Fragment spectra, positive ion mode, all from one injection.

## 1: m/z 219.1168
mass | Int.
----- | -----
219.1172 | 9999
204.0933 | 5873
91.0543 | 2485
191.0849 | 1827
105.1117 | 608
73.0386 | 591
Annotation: Composition C17H15+; not identified further. Confidence 0.94. Retention 340 s.
Peaks:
- 91.0543: C7H7+ (C10H8 lost)
- 191.0849: C15H11+ (C2H4 lost)
- 204.0933: C16H12+•
- 219.1172: precursor

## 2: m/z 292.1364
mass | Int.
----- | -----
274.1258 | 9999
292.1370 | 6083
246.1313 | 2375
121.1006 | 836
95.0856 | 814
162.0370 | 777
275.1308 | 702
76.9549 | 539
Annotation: Likely formula C16H21NO2S ([M+H]+, ion C16H22NO2S+). Class: Benzothiazoles. Confidence 0.97. Retention 341 s.
Chance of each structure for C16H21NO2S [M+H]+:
- O=C(O)CCCCCCCCc1nc2ccccc2s1 (in silico), p=22%
- not listed, p=78%
Peaks:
- 95.0856: C7H11+ (C9H11NO2S lost)
- 121.1006: C9H13+ (C7H9NO2S lost)
- 162.0370: C9H8NS+ (C7H14O2 lost)
- 246.1313: C15H20NS+ (CH2O2 lost)
- 274.1258: C16H20NOS+ (H2O lost)
- 292.1370: precursor

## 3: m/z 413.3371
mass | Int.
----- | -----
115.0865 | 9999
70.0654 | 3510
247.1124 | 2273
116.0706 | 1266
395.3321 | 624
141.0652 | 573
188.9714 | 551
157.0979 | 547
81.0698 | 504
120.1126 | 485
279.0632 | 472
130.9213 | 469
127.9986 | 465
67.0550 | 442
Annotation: Likely formula C23H44N2O4 ([M+H]+, ion C23H45N2O4+). Confidence 0.96. Retention 341 s.
Peaks:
- 67.0550: C5H7+
- 70.0654: C4H8N+
- 81.0698: C6H9+
- 115.0865: C5H11N2O+
- 116.0706: C5H10NO2+
- 127.9986: C4H2NO4+
- 141.0652: C6H9N2O2+
- 157.0979: C7H13N2O2+

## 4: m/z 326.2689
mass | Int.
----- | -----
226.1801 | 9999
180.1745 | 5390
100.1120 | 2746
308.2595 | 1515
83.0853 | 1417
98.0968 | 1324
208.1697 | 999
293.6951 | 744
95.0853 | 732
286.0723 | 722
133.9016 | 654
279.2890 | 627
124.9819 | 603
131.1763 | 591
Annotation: Likely formula C19H35NO3 ([M+H]+, ion C19H36NO3+). Confidence 0.72. Retention 342 s.
Peaks:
- 83.0853: C6H11+
- 95.0853: C7H11+
- 98.0968: C6H12N+
- 100.1120: C6H14N+
- 180.1745: C12H22N+ (C7H14O3 lost)
- 208.1697: C13H22NO+ (C6H14O2 lost)
- 226.1801: C13H24NO2+ (C6H12O lost)
- 308.2595: C19H34NO2+ (H2O lost)

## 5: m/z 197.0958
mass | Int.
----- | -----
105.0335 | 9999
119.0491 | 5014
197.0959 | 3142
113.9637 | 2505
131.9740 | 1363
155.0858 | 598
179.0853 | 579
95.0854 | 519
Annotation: Composition C14H13O+; not identified further. Class: Benzene and substituted derivatives. May be an in-source fragment. Confidence 1.00. Retention 343 s.
Peaks:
- 105.0335: C7H5O+ (C7H8 lost)
- 119.0491: C8H7O+ (C6H6 lost)
- 155.0858: C12H11+ (C2H2O lost)
- 179.0853: C14H11+ (H2O lost)
- 197.0959: precursor

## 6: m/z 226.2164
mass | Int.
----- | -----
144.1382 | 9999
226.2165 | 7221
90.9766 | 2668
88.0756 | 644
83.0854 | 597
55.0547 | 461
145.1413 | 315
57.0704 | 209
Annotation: Likely formula C14H27NO ([M+H]+, ion C14H28NO+). Confidence 0.99. Retention 355 s.
Chance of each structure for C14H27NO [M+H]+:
- N-cyclohexyloctanamide, CCCCCCCC(=O)NC1CCCCC1, p=48%
- not listed, p=52%
Peaks:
- 55.0547: C4H7+ (C10H21NO lost)
- 83.0854: C6H11+ (C8H17NO lost)
- 88.0756: C4H10NO+ (C10H18 lost)
- 144.1382: C8H18NO+ (C6H10 lost)
- 226.2165: precursor

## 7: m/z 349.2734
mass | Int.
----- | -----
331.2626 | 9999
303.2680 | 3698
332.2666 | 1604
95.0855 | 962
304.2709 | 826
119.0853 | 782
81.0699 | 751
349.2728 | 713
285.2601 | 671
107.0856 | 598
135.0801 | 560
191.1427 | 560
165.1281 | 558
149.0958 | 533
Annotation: Composition C22H37O3+; not identified further. Confidence 1.00. Retention 355 s.
Peaks:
- 81.0699: C6H9+
- 95.0855: C7H11+
- 107.0856: C8H11+
- 119.0853: C9H11+
- 135.0801: C9H11O+
- 149.0958: C10H13O+
- 165.1281: C11H17O+ (C11H20O2 lost)
- 191.1427: C13H19O+ (C9H18O2 lost)
- 303.2680: C21H35O+ (CH2O2 lost)
- 331.2626: C22H35O2+ (H2O lost)
- 349.2728: precursor

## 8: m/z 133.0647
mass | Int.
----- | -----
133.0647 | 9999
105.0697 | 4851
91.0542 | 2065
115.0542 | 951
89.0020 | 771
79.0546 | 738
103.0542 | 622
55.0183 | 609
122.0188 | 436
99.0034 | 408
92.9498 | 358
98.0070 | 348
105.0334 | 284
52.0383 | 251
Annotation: Composition C9H9O+; not identified further. Confidence 1.00. Retention 359 s.
Peaks:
- 55.0183: C3H3O+ (C6H6 lost)
- 79.0546: C6H7+ (C3H2O lost)
- 91.0542: C7H7+ (C2H2O lost)
- 103.0542: C8H7+ (CH2O lost)
- 105.0334: C7H5O+ (C2H4 lost)
- 105.0697: C8H9+ (CO lost)
- 115.0542: C9H7+ (H2O lost)
- 133.0647: precursor

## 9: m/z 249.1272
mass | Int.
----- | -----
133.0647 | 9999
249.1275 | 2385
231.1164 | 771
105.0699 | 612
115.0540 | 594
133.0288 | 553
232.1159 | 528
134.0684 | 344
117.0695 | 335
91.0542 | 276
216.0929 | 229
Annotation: Composition C18H17O+; not identified further. Confidence 1.00. Retention 359 s.
Peaks:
- 105.0699: C8H9+ (C10H8O lost)
- 115.0540: C9H7+ (C9H10O lost)
- 133.0647: C9H9O+ (C9H8 lost)
- 231.1164: C18H15+ (H2O lost)
- 249.1275: precursor

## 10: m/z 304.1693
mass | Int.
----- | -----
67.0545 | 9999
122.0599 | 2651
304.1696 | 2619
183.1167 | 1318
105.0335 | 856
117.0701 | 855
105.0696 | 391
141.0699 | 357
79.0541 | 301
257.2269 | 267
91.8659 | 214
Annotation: Composition C21H22NO+; not identified further. Confidence 0.98. Retention 360 s.
Peaks:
- 67.0545: C5H7+
- 105.0335: C7H5O+ (C14H17N lost)
- 117.0701: C9H9+ (C12H13NO lost)
- 122.0599: C7H8NO+ (C14H14 lost)
- 183.1167: C14H15+ (C7H7NO lost)
- 304.1696: precursor

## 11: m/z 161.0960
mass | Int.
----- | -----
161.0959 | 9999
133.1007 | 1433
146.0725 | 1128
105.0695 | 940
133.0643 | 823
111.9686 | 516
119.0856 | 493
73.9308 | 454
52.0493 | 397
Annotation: Composition C11H13O+; not identified further. Confidence 1.00. Retention 360 s.
Peaks:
- 105.0695: C8H9+ (C3H4O lost)
- 119.0856: C9H11+ (C2H2O lost)
- 133.0643: C9H9O+ (C2H4 lost)
- 133.1007: C10H13+ (CO lost)
- 146.0725: C10H10O+•
- 161.0959: precursor

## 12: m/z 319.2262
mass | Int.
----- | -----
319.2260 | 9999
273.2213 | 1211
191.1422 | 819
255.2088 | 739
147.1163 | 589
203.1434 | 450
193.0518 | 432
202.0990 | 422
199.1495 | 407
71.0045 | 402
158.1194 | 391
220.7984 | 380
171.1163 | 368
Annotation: Composition C20H31O3+; not identified further. Confidence 0.93. Retention 361 s.
Chance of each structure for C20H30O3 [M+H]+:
- CC12CCC3C(CCC4CC(OC=O)CCC43C)C1CCC2=O, p=11%
- Isosteviol, CC12CCC3C(CCC4C(C)(C(=O)O)CCCC34C)(CC1=O)C2, p=5%
- not listed, p=84%
Peaks:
- 147.1163: C11H15+ (C9H16O3 lost)
- 171.1163: C13H15+ (C7H16O3 lost)
- 191.1422: C13H19O+ (C7H12O2 lost)
- 202.0990: C13H14O2+•
- 203.1434: C14H19O+ (C6H12O2 lost)
- 273.2213: C19H29O+ (CH2O2 lost)
- 319.2260: precursor

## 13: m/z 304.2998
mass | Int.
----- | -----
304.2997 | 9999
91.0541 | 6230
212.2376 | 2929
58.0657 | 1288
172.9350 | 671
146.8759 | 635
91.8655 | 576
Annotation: [M]+ of C21H38N: Benzododecinium, CCCCCCCCCCCC[N+](C)(C)Cc1ccccc1, or an isomer much like it. Confidence 0.95. Retention 376 s.
Chance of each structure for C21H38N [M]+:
- Benzododecinium, CCCCCCCCCCCC[N+](C)(C)Cc1ccccc1, p=95%
- not listed, p=5%
Peaks:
- 58.0657: C3H8N+
- 91.0541: C7H7+
- 212.2376: C14H30N+ (C7H8 lost)
- 304.2997: precursor

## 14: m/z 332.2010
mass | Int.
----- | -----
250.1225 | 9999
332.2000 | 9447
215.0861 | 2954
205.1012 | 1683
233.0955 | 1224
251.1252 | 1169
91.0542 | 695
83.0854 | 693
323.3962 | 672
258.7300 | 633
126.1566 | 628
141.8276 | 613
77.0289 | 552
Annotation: Composition C23H26NO+; not identified further. Confidence 0.99. Retention 391 s.
Peaks:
- 83.0854: C6H11+
- 91.0542: C7H7+
- 205.1012: C16H13+ (C7H13NO lost)
- 215.0861: C17H11+ (C6H15NO lost)
- 233.0955: C17H13O+ (C6H13N lost)
- 250.1225: C17H16NO+ (C6H10 lost)
- 332.2000: precursor

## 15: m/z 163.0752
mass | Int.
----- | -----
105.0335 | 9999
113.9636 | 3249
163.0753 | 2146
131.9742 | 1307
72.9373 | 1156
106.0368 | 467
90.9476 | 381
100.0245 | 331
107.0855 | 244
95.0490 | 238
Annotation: Composition C10H11O2+; not identified further. Confidence 0.92. Retention 391 s.
Chance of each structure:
- Benzoylacetone, CC(=O)CC(=O)c1ccccc1 as [M+H]+, p=30%
- Allyl benzoate, C=CCOC(=O)c1ccccc1 as [M+H]+, p=6%
- 2-hydroxypropyl benzoate, CC(O)COC(=O)c1ccccc1 as [M+H-H2O]+, p=5%
- 3-hydroxypropyl benzoate, O=C(OCCCO)c1ccccc1 as [M+H-H2O]+, p=3%
- not listed, p=56%
Peaks:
- 105.0335: C7H5O+ (C3H6O lost)
- 163.0753: precursor

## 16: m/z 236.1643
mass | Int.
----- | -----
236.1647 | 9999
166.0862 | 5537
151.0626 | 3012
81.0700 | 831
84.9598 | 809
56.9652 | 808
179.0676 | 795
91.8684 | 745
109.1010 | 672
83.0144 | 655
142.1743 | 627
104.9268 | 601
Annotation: Likely formula C14H21NO2 ([M+H]+, ion C14H22NO2+). Confidence 0.98. Retention 393 s.
Chance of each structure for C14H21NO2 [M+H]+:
- Padimate A, CCCCCOC(=O)c1ccc(N(C)C)cc1, p=75%
- not listed, p=25%
Peaks:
- 81.0700: C6H9+ (C8H13NO2 lost)
- 109.1010: C8H13+ (C6H9NO2 lost)
- 151.0626: C8H9NO2+•
- 166.0862: C9H12NO2+ (C5H10 lost)
- 236.1647: precursor

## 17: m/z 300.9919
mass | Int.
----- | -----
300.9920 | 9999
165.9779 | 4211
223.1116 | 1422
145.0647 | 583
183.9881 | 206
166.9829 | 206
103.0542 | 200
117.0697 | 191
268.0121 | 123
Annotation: Likely formula C14H8N2S3 ([M+H]+, ion C14H9N2S3+). Confidence 0.94. Retention 396 s.
Chance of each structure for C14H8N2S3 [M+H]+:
- 2-(1,3-benzothiazol-2-ylsulfanyl)-1,3-benzothiazole, c1ccc2sc(Sc3nc4ccccc4s3)nc2c1, p=35%
- 1-isothiocyanato-4-(4-isothiocyanatophenyl)sulfanylbenzene, S=C=Nc1ccc(Sc2ccc(N=C=S)cc2)cc1, p=6%
- not listed, p=59%
Peaks:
- 165.9779: C7H4NS2+ (C7H5NS lost)
- 300.9920: precursor

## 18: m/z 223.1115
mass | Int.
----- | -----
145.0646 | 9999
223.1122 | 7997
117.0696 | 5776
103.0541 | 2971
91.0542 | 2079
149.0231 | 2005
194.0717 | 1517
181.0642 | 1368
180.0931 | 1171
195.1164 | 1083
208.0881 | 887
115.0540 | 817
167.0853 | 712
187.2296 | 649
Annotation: Composition C16H15O+; not identified further. Confidence 0.99. Retention 397 s.
Peaks:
- 91.0542: C7H7+ (C9H8O lost)
- 103.0541: C8H7+ (C8H8O lost)
- 115.0540: C9H7+ (C7H8O lost)
- 117.0696: C9H9+ (C7H6O lost)
- 145.0646: C10H9O+ (C6H6 lost)
- 167.0853: C13H11+ (C3H4O lost)
- 180.0931: C14H12+•
- 181.0642: C13H9O+ (C3H6 lost)
- 194.0717: C14H10O+•
- 195.1164: C15H15+ (CO lost)
- 223.1122: precursor

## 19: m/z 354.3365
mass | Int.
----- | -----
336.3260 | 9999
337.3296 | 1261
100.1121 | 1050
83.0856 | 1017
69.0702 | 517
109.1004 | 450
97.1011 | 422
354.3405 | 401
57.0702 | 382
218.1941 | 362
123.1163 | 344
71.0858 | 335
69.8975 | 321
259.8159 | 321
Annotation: Likely formula C22H43NO2 ([M+H]+, ion C22H44NO2+). Confidence 0.71. Retention 410 s.
Peaks:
- 69.0702: C5H9+
- 83.0856: C6H11+
- 97.1011: C7H13+
- 100.1121: C6H14N+
- 109.1004: C8H13+
- 336.3260: C22H42NO+ (H2O lost)
- 354.3405: precursor

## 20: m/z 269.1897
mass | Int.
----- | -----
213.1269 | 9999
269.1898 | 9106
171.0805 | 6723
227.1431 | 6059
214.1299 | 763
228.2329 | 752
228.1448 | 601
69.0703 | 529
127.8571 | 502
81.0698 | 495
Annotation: Composition C19H25O+; not identified further. May be an in-source fragment. Confidence 1.00. Retention 414 s.
Peaks:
- 69.0703: C5H9+
- 81.0698: C6H9+ (C13H16O lost)
- 171.0805: C12H11O+ (C7H14 lost)
- 213.1269: C15H17O+ (C4H8 lost)
- 227.1431: C16H19O+ (C3H6 lost)
- 269.1898: precursor

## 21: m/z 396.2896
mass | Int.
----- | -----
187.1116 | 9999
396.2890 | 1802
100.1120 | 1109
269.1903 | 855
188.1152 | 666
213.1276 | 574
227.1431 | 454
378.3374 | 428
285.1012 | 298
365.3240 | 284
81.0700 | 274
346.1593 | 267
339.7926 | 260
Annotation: Likely formula C26H37NO2 ([M+H]+, ion C26H38NO2+). Class: Prenol lipids. Confidence 0.93. Retention 418 s.
Chance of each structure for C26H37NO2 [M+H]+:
- CC(C)c1ccc2c(c1)C(=O)CC1C(C)(C(=O)NC3CCCCC3)CCCC21C (in silico), p=9%
- CC(C)c1ccc2c(c1)C(=O)CC1C(C)(C(=O)N3CCCCCC3)CCCC21C (in silico), p=3%
- not listed, p=88%
Peaks:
- 100.1120: C6H14N+
- 187.1116: C13H15O+
- 213.1276: C15H17O+ (C11H21NO lost)
- 227.1431: C16H19O+ (C10H19NO lost)
- 269.1903: C19H25O+ (C7H13NO lost)
- 396.2890: precursor

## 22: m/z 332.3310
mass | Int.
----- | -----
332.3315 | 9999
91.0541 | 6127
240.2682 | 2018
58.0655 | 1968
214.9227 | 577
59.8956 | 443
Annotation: [M]+ of C23H42N: Benzyl-dimethyl-tetradecylammonium, CCCCCCCCCCCCCC[N+](C)(C)Cc1ccccc1, or an isomer much like it. Class: Benzene and substituted derivatives. Confidence 0.96. Retention 425 s.
Chance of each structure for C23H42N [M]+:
- Benzyl-dimethyl-tetradecylammonium, CCCCCCCCCCCCCC[N+](C)(C)Cc1ccccc1, p=96%
- not listed, p=4%
Peaks:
- 58.0655: C3H8N+
- 91.0541: C7H7+
- 240.2682: C16H34N+ (C7H8 lost)
- 332.3315: precursor

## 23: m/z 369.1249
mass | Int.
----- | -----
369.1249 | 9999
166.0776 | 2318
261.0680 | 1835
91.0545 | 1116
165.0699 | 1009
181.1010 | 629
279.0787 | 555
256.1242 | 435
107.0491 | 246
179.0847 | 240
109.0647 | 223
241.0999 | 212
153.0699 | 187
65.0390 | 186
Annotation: Likely formula C21H21O4P ([M+H]+, ion C21H22O4P+). Confidence 0.99. Retention 425 s.
Chance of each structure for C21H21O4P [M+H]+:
- Tri-o-tolyl phosphate, Cc1ccccc1OP(=O)(Oc1ccccc1C)Oc1ccccc1C, p=30%
- Tris(4-methylphenyl) phosphate, Cc1ccc(OP(=O)(Oc2ccc(C)cc2)Oc2ccc(C)cc2)cc1, p=22%
- Tri-m-Tolyl Phosphate, Cc1cccc(OP(=O)(Oc2cccc(C)c2)Oc2cccc(C)c2)c1, p=21%
- not listed, p=27%
Peaks:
- 65.0390: C5H5+
- 91.0545: C7H7+
- 107.0491: C7H7O+
- 109.0647: C7H9O+
- 153.0699: C12H9+
- 165.0699: C13H9+
- 166.0776: C13H10+•
- 179.0847: C14H11+ (C7H11O4P lost)
- 181.1010: C14H13+ (C7H9O4P lost)
- 256.1242: C20H16+•
- 261.0680: C14H14O3P+ (C7H8O lost)
- 279.0787: C14H16O4P+ (C7H6 lost)
- 369.1249: precursor

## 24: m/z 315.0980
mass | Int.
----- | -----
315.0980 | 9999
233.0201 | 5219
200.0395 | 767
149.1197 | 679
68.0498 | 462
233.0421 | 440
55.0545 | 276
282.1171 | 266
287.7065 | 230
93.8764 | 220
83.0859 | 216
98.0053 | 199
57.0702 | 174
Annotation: Likely formula C17H18N2S2 ([M+H]+, ion C17H19N2S2+). Class: Benzothiazoles. Confidence 0.97. Retention 431 s.
Peaks:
- 55.0545: C4H7+
- 68.0498: C4H6N+
- 83.0859: C6H11+
- 149.1197: C10H15N+•
- 200.0395: C11H8N2S+•
- 233.0201: C11H9N2S2+ (C6H10 lost)
- 315.0980: precursor

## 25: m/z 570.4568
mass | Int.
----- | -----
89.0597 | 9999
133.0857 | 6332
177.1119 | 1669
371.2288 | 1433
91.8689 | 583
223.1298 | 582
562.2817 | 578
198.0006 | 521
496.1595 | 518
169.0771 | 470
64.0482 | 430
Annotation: Likely formula C29H60O9 ([M+NH4]+, ion C29H64NO9+). Confidence 0.94. Retention 436 s.
Chance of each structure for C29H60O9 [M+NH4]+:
- CCCCCCCCCCCC(C)OCCOCCOCCOCCOCCOCCOCCOCCO, p=26%
- CCCCCCCCCCCCCOCCOCCOCCOCCOCCOCCOCCOCCO, p=14%
- CCCCCCCCCCC(CC)OCCOCCOCCOCCOCCOCCOCCOCCO (in silico), p=4%
- CCCCCCC(CCCCCC)OCCOCCOCCOCCOCCOCCOCCOCCO (in silico), p=3%
- not listed, p=53%
Peaks:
- 89.0597: C4H9O2+
- 133.0857: C6H13O3+
- 177.1119: C8H17O4+
- 371.2288: C16H35O9+ (C13H29N lost)

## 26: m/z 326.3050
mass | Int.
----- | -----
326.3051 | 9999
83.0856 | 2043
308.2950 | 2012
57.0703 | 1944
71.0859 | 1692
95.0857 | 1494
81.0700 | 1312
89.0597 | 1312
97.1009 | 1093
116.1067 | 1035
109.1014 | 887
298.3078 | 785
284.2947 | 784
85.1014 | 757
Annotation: Composition C20H40NO2+; not identified further. Confidence 0.99. Retention 437 s.
Peaks:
- 57.0703: C4H9+
- 71.0859: C5H11+
- 81.0700: C6H9+
- 83.0856: C6H11+
- 85.1014: C6H13+
- 95.0857: C7H11+
- 97.1009: C7H13+
- 109.1014: C8H13+
- 116.1067: C6H14NO+
- 284.2947: C18H38NO+ (C2H2O lost)
- 308.2950: C20H38NO+ (H2O lost)
- 326.3051: precursor

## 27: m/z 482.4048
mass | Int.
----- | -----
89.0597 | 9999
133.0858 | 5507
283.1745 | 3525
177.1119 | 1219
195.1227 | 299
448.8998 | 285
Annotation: Likely formula C25H52O7 ([M+NH4]+, ion C25H56NO7+). Confidence 0.93. Retention 438 s.
Chance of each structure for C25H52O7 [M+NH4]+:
- CCCCCCCCCCCCCOCCOCCOCCOCCOCCOCCO, p=28%
- CCCCCCCCCCCC(C)OCCOCCOCCOCCOCCOCCO (in silico), p=6%
- not listed, p=66%
Peaks:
- 283.1745: C12H27O7+ (C13H29N lost)

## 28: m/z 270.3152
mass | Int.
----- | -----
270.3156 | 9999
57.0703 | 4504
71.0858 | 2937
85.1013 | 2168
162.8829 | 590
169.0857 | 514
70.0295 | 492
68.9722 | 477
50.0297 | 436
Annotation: Composition C18H40N+; not identified further. Confidence 1.00. Retention 439 s.
Peaks:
- 57.0703: C4H9+
- 71.0858: C5H11+ (C13H29N lost)
- 85.1013: C6H13+ (C12H27N lost)
- 270.3156: precursor

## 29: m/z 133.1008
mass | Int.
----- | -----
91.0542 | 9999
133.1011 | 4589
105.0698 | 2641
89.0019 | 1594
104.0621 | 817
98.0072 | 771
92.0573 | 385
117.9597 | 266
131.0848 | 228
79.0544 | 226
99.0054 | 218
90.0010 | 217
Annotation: Composition C10H13+; not identified further. Confidence 0.92. Retention 442 s.
Peaks:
- 91.0542: C7H7+ (C3H6 lost)
- 105.0698: C8H9+ (C2H4 lost)
- 133.1011: precursor

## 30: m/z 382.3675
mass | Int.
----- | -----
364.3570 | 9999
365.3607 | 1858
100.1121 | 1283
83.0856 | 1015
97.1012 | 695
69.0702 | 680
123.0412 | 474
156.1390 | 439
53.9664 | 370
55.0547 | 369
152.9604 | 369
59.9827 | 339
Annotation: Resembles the [M+H]+ spectrum of 3-hydroxyoctadecanoyl amylamine (CCCCCCCCCCCCCCCC(O)CC(=O)NCCCCC, m/z 370.3680); the precursor differs by +C. (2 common, 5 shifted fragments) That gives C24H47NO2 ([M+H]+). The formula is firmer than the structure. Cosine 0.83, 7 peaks. Retention 449 s.
Peaks:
- 55.0547: C4H7+
- 69.0702: C5H9+
- 83.0856: C6H11+
- 97.1012: C7H13+
- 100.1121: C6H14N+
- 156.1390: C9H18NO+
- 364.3570: C24H46NO+ (H2O lost)

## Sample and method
Sample origin: Marinobacter
Instrument: Q Exactive
Preparation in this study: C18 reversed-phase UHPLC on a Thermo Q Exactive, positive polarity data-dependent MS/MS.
Title: Bacterial inhibitory zone exp 20190118
Repository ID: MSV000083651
